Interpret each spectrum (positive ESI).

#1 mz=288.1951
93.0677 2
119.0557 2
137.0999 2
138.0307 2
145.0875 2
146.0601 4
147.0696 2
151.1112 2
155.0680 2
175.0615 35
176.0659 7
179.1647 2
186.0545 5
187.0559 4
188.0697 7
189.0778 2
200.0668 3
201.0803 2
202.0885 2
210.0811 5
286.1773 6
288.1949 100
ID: The ion is C18H26NO2+. Likely class: Quinolines and derivatives. Confidence 1.00. Retention 10.3 min.
Peaks:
  146.0601: C9H8NO+
  151.1112: C10H15O+
  175.0615: C10H9NO2+•
  188.0697: C11H10NO2+
  288.1949: C18H26NO2+ (precursor)

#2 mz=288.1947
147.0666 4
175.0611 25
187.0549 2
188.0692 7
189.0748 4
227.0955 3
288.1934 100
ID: The ion is C18H26NO2+. Confidence 1.00. Retention 11.0 min.
Peaks:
  147.0666: C9H9NO+•
  175.0611: C10H9NO2+•
  188.0692: C11H10NO2+
  288.1934: C18H26NO2+ (precursor)

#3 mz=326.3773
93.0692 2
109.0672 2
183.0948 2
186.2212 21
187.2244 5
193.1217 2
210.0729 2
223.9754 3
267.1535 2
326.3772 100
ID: [M]+ of C22H48N: Didecyl-dimethylammonium, CCCCCCCCCC[N+](C)(C)CCCCCCCCCC, or an isomer much like it. Likely class: Organonitrogen compounds. Confidence 0.93. Retention 11.1 min.
Peaks:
  186.2212: C12H28N+
  326.3772: C22H48N+ (precursor)
Structure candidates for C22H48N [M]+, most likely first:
  Didecyl-dimethylammonium, CCCCCCCCCC[N+](C)(C)CCCCCCCCCC, p=0.93
  none of these, p=0.07

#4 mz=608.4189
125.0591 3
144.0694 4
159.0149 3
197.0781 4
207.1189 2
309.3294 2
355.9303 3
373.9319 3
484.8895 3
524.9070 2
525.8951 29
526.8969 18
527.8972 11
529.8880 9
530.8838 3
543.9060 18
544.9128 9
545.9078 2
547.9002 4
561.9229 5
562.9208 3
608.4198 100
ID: Unknown. Retention 11.3 min.

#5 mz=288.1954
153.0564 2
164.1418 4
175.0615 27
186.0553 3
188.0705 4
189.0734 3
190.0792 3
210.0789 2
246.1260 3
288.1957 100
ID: The ion is C18H26NO2+. Likely class: Quinolines and derivatives. Confidence 1.00. Retention 11.4 min.
Peaks:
  164.1418: C11H18N+
  175.0615: C10H9NO2+•
  188.0705: C11H10NO2+
  288.1957: C18H26NO2+ (precursor)

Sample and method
Organism or sample type: Pseudomonas aeruginosa
Instrument: impact
Porcine gastric mucin % w/v: 2
Time: 72 h
Medium: SDSU artificial sputum medium
Setting: static 24-well plate, 37 C
Strain: PAO1
Dataset: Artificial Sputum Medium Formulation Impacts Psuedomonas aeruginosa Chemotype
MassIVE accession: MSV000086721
